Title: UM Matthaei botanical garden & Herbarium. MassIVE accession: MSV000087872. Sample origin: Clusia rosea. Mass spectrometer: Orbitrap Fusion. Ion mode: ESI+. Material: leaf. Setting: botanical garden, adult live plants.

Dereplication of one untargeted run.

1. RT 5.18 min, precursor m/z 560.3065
(85.0289 0.03); (103.0393 0.03); (107.0859 0.03); (127.0391 0.06); (133.1013 0.33) (C10H13+); (137.0962 0.16) (C9H13O+); (145.0497 0.07) (C6H9O4+); (149.1328 0.04); (163.0600 0.08) (C6H11O5+); (173.1325 0.03); (191.1430 1.00) (C13H19O+); (209.1538 0.07) (C13H21O2+); (307.1025 0.03)
Result: C27H46NO11+; most likely C27H42O11 as [M+NH4]+. No structure assigned.

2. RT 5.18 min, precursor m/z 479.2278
(83.0498 0.03); (85.0290 0.02); (99.0444 0.02); (103.0394 0.04); (107.0859 0.11) (C8H11+); (109.0287 0.11) (C6H5O2+); (121.1014 0.04); (127.0391 0.24); (133.1013 0.54) (C10H13+); (135.0806 0.04) (C9H11O+); (137.0962 0.28) (C9H13O+); (145.0496 0.12) (C6H9O4+); (149.1324 0.08) (C11H17+); (173.1325 0.04) (C13H17+); (191.1430 1.00) (C13H19O+); (235.0591 0.03); (253.0705 0.04) (C12H13O6+); (271.0812 0.06) (C12H15O7+)
Result: The ion is C25H35O9+.

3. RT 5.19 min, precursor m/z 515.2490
(85.0290 0.06) (C4H5O2+); (103.0394 0.07); (107.0857 0.07) (C8H11+); (121.1015 0.03) (C9H13+); (127.0392 0.09); (133.1013 0.59) (C10H13+); (135.0810 0.02) (C9H11O+); (137.0963 0.29) (C9H13O+); (145.0499 0.11) (C6H9O4+); (147.1176 0.02) (C11H15+); (149.1324 0.05) (C11H17+); (163.0597 0.08); (163.1487 0.03) (C12H19+); (173.1323 0.02) (C13H17+); (187.0609 0.02); (191.1430 1.00) (C13H19O+); (209.1542 0.04) (C13H21O2+); (307.1042 0.02)
Result: Level 3: related to the [M+H]+ ion of a known compound, CC1=C(C=CC(C)OC2OC(CO)C(O)C(O)C2OC2OCC(O)(CO)C2O)C(C)(C)CC(=O)C1, with +C (+12.0000 Da). Likely C25H38O11, observed as [M+H]+. The link is tentative.

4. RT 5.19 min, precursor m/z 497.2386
(69.0342 0.02); (85.0290 0.07) (C4H5O2+); (103.0394 0.08) (C4H7O3+); (107.0494 0.02); (107.0858 0.09) (C8H11+); (121.1012 0.03); (127.0391 0.13); (133.1012 0.41) (C10H13+); (135.0802 0.03); (137.0961 0.18) (C9H13O+); (145.0494 0.10) (C6H9O4+); (149.1322 0.05) (C11H17+); (163.0601 0.08) (C6H11O5+); (173.1326 0.05) (C13H17+); (191.1430 1.00) (C13H19O+); (271.0808 0.02); (453.2098 0.03)
Result: The ion is C25H37O10+. Likely class: Fatty Acyls.

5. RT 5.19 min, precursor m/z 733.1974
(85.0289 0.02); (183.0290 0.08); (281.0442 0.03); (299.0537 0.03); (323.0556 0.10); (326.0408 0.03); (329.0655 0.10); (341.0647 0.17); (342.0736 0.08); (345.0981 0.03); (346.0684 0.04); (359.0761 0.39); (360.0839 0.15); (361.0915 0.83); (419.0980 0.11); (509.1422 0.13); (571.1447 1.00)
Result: No confident match or formula.

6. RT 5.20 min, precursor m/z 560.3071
(85.0290 0.02); (103.0390 0.02); (107.0859 0.03); (127.0394 0.06); (133.1012 0.41) (C10H13+); (137.0962 0.21) (C9H13O+); (145.0496 0.06) (C6H9O4+); (149.1322 0.05) (C11H17+); (163.0602 0.05) (C6H11O5+); (173.1325 0.04) (C13H17+); (191.1429 1.00) (C13H19O+); (209.1537 0.11) (C13H21O2+); (271.0808 0.02); (289.0906 0.03); (307.1017 0.02)
Result: C27H46NO11+; most likely C27H42O11 as [M+NH4]+. No structure assigned.

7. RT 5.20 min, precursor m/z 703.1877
(153.0182 0.04) (C7H5O4+); (241.0498 0.03); (299.0552 0.05) (C16H11O6+); (301.0716 0.02); (312.0625 0.03); (315.0866 0.02); (329.0655 0.67) (C17H13O7+); (330.0733 0.08); (331.0811 0.93) (C17H15O7+); (361.0916 0.03); (389.0865 0.11) (C19H17O9+); (479.1342 0.14) (C26H23O9+); (541.1341 1.00) (C27H25O12+ (loss of C6H10O5))
Result: The ion is C33H35O17+. Likely class: Flavonoids.

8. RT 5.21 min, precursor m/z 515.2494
(85.0290 0.07) (C4H5O2+); (103.0393 0.07) (C4H7O3+); (107.0858 0.08) (C8H11+); (109.0289 0.04) (C6H5O2+); (127.0391 0.14); (133.1012 0.70) (C10H13+); (135.0805 0.06) (C9H11O+); (137.0960 0.39) (C9H13O+); (145.0494 0.12) (C6H9O4+); (149.1323 0.06) (C11H17+); (163.0599 0.09) (C6H11O5+); (163.1481 0.03); (173.1319 0.04) (C13H17+); (191.1429 1.00) (C13H19O+); (209.1541 0.09) (C13H21O2+); (289.3340 0.03); (352.2172 0.05); (353.2180 0.10) (C16H33O8+ (loss of C9H6O3))
Result: The ion is C25H39O11+.

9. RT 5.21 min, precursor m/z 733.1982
(85.0291 0.04); (127.0392 0.04); (138.9284 0.03); (183.0287 0.03); (207.0655 0.07) (C11H11O4+); (323.0555 0.08) (C18H11O6+); (329.0658 0.08) (C17H13O7+); (341.0656 0.12) (C18H13O7+); (342.0707 0.06); (359.0762 0.29) (C18H15O8+); (360.0829 0.08); (361.0913 0.63) (C18H17O8+); (419.0960 0.12) (C20H19O10+); (509.1439 0.13) (C27H25O10+); (571.1449 1.00) (C28H27O13+ (loss of C6H10O5)); (573.6316 0.04); (609.6491 0.04); (651.7805 0.04)
Result: Level 4: C34H36O18 | [M+H]+.

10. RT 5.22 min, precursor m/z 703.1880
(127.0390 0.02); (153.0184 0.05) (C7H5O4+); (207.0654 0.03); (241.0490 0.03); (299.0556 0.04); (312.0633 0.03); (329.0655 0.62) (C17H13O7+); (330.0733 0.06); (331.0810 0.92) (C17H15O7+); (389.0868 0.08) (C19H17O9+); (397.2556 0.05); (479.1345 0.09) (C26H23O9+); (541.1340 1.00) (C27H25O12+ (loss of C6H10O5)); (674.0778 0.02)
Result: The ion is C33H35O17+. Likely class: Flavonoids.

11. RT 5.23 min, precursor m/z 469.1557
(69.0342 0.04); (81.0341 0.03); (85.0290 0.50) (C4H5O2+); (97.0289 0.17) (C5H5O2+); (99.0445 0.08) (C5H7O2+); (103.0394 0.59) (C4H7O3+); (109.0287 0.11) (C6H5O2+); (127.0392 1.00); (145.0496 0.81) (C6H9O4+); (163.0602 0.39) (C6H11O5+); (169.0495 0.03); (187.0604 0.07) (C8H11O5+); (205.0707 0.04) (C8H13O6+); (207.0654 0.02); (253.0707 0.03); (271.0811 0.11) (C12H15O7+ (loss of C6H14O7)); (289.0928 0.04) (C12H17O8+ (loss of C6H12O6)); (307.1035 0.04) (C12H19O9+ (loss of C6H10O5))
Result: The ion is C18H29O14+.

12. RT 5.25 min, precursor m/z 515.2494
(85.0289 0.09) (C4H5O2+); (103.0395 0.09) (C4H7O3+); (107.0862 0.07) (C8H11+); (121.1016 0.04) (C9H13+); (127.0391 0.14); (133.1013 0.87) (C10H13+); (135.0806 0.05) (C9H11O+); (137.0962 0.48) (C9H13O+); (145.0497 0.13) (C6H9O4+); (149.1325 0.12) (C11H17+); (163.0601 0.08) (C6H11O5+); (163.1476 0.04) (C12H19+); (173.1324 0.09) (C13H17+); (177.0555 0.05) (C10H9O3+); (191.1430 1.00) (C13H19O+); (209.1537 0.11) (C13H21O2+); (228.2214 0.03); (278.3321 0.04)
Result: The ion is C25H39O11+.

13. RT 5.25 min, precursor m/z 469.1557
(69.0343 0.06) (C4H5O+); (85.0290 0.46) (C4H5O2+); (87.1225 0.04); (97.0289 0.17) (C5H5O2+); (99.0447 0.08) (C5H7O2+); (103.0394 0.54) (C4H7O3+); (109.0287 0.10) (C6H5O2+); (118.1279 0.04); (127.0391 1.00); (145.0496 0.73) (C6H9O4+); (163.0602 0.39) (C6H11O5+); (164.0701 0.06); (187.0605 0.10) (C8H11O5+); (207.0645 0.09) (C11H11O4+); (271.0812 0.07) (C12H15O7+ (loss of C6H14O7)); (278.7090 0.05); (315.1076 0.04)
Result: The ion is C18H29O14+.

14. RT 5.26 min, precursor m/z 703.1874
(153.0182 0.03); (329.0655 0.36) (C17H13O7+); (330.0729 0.03); (331.0811 1.00) (C17H15O7+); (389.0867 0.04); (541.1342 0.54) (C27H25O12+ (loss of C6H10O5))
Result: The ion is C33H35O17+. Likely class: Flavonoids.

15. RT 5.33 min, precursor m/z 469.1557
(69.0343 0.03); (73.0291 0.03); (85.0290 0.52) (C4H5O2+); (97.0289 0.17) (C5H5O2+); (99.0442 0.06) (C5H7O2+); (103.0394 0.53) (C4H7O3+); (109.0286 0.11) (C6H5O2+); (127.0391 1.00); (145.0496 0.75) (C6H9O4+); (163.0601 0.40) (C6H11O5+); (187.0602 0.09) (C8H11O5+); (205.0711 0.04); (207.0650 0.05) (C11H11O4+); (229.0707 0.03); (253.0718 0.02); (271.0804 0.08) (C12H15O7+ (loss of C6H14O7)); (289.0920 0.05) (C12H17O8+ (loss of C6H12O6)); (307.1024 0.04)
Result: The ion is C18H29O14+.

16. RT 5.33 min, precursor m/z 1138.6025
(85.0289 0.32) (C4H5O2+); (95.0861 0.04); (97.0289 0.10) (C5H5O2+); (127.0391 0.20); (145.0495 0.50) (C6H9O4+); (161.1326 0.04); (163.0602 0.21) (C6H11O5+); (173.1326 0.04) (C13H17+); (175.1482 0.03); (187.1478 0.08) (C14H19+); (189.1637 0.06) (C14H21+); (203.1800 0.05) (C15H23+); (207.0653 0.05) (C11H11O4+); (325.1133 0.25) (C12H21O10+); (409.3462 0.04) (C29H45O+); (419.3315 0.08) (C30H43O+); (437.3412 1.00) (C30H45O2+); (455.3519 0.21) (C30H47O3+)
Result: C54H92NO24+; most likely C54H88O24 as [M+NH4]+. No structure assigned. Likely class: Prenol lipids.

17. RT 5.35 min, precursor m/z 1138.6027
(85.0290 0.38) (C4H5O2+); (95.0861 0.06) (C7H11+); (97.0287 0.13) (C5H5O2+); (109.0289 0.03); (127.0391 0.22); (145.0495 0.54) (C6H9O4+); (163.0600 0.21) (C6H11O5+); (173.1330 0.05) (C13H17+); (187.1481 0.09) (C14H19+); (189.1639 0.04); (203.1797 0.06) (C15H23+); (207.0657 0.07) (C11H11O4+); (325.1132 0.21) (C12H21O10+); (329.2471 0.04) (C22H33O2+); (409.3477 0.05) (C29H45O+); (419.3321 0.10) (C30H43O+); (437.3414 1.00) (C30H45O2+); (455.3523 0.17) (C30H47O3+)
Result: C54H92NO24+; most likely C54H88O24 as [M+NH4]+. No structure assigned. Likely class: Prenol lipids.

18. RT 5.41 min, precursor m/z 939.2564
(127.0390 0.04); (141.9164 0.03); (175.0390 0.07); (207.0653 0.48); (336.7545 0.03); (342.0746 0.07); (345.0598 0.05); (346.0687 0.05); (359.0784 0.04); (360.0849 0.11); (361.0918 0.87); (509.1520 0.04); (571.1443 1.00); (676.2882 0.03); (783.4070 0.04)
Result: No annotation.

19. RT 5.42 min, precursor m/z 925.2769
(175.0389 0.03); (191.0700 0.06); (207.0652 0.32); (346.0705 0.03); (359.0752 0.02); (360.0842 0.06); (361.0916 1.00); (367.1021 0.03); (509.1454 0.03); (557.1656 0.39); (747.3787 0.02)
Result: Unknown.

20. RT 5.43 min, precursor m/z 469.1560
(73.0292 0.03); (81.0340 0.04); (85.0289 0.58) (C4H5O2+); (97.0288 0.19) (C5H5O2+); (99.0446 0.07) (C5H7O2+); (103.0393 0.61) (C4H7O3+); (109.0287 0.12) (C6H5O2+); (127.0391 1.00); (145.0495 0.79) (C6H9O4+); (163.0600 0.42) (C6H11O5+); (169.0497 0.03); (187.0598 0.10) (C8H11O5+); (205.0697 0.03); (207.0644 0.04) (C11H11O4+); (253.0704 0.03); (271.0806 0.09) (C12H15O7+ (loss of C6H14O7)); (289.0918 0.05) (C12H17O8+ (loss of C6H12O6)); (307.1029 0.03)
Result: The ion is C18H29O14+.

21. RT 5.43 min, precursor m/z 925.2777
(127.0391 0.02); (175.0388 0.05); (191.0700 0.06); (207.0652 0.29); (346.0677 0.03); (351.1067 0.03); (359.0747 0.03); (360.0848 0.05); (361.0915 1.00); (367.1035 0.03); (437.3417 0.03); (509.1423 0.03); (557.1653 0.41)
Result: Not annotated.

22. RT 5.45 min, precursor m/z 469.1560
(69.0342 0.04); (81.0344 0.03); (85.0290 0.52) (C4H5O2+); (97.0290 0.11) (C5H5O2+); (99.0446 0.10) (C5H7O2+); (103.0393 0.56) (C4H7O3+); (109.0289 0.10) (C6H5O2+); (127.0391 1.00); (145.0496 0.83) (C6H9O4+); (163.0598 0.37) (C6H11O5+); (187.0596 0.05) (C8H11O5+); (199.0624 0.03); (207.0651 0.09) (C11H11O4+); (271.0822 0.11) (C12H15O7+ (loss of C6H14O7)); (289.0917 0.03); (417.7132 0.03)
Result: The ion is C18H29O14+.

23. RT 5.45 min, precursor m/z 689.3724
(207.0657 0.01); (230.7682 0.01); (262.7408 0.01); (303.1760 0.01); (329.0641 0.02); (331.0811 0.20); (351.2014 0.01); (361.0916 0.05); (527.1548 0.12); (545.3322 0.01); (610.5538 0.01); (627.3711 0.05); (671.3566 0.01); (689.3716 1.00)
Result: Not annotated.

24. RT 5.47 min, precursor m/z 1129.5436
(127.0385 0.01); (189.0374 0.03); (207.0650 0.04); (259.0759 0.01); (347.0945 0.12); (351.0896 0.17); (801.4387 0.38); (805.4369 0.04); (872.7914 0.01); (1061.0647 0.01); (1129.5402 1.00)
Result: No annotation.

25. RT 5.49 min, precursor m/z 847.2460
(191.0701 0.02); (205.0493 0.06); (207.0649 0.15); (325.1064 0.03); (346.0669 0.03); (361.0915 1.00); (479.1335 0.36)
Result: Unknown.

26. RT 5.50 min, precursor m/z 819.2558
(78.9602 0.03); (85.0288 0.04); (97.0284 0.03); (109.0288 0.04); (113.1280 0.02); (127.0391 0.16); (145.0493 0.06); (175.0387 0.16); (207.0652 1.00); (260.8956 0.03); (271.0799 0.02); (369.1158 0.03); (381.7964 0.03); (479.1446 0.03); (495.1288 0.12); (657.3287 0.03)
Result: No annotation.

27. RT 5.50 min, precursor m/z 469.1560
(59.0031 0.04); (85.0289 0.53) (C4H5O2+); (97.0288 0.16) (C5H5O2+); (99.0445 0.09) (C5H7O2+); (103.0394 0.57) (C4H7O3+); (109.0286 0.14) (C6H5O2+); (127.0391 1.00); (145.0495 0.80) (C6H9O4+); (163.0600 0.42) (C6H11O5+); (187.0601 0.07) (C8H11O5+); (207.0648 0.08) (C11H11O4+); (218.2361 0.05); (257.0030 0.04); (271.0820 0.11) (C12H15O7+ (loss of C6H14O7)); (288.0872 0.05); (334.9401 0.04); (426.7973 0.04)
Result: The ion is C18H29O14+.

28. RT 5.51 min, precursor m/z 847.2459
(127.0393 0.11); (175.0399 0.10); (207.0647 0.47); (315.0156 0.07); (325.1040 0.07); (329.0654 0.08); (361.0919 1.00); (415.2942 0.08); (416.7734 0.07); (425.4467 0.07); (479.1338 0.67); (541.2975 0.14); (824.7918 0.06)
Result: Unknown.

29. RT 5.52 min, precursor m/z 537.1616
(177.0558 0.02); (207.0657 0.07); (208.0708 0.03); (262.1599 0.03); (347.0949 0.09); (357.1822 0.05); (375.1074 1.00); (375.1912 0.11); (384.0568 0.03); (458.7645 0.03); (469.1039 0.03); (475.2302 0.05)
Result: Unknown.
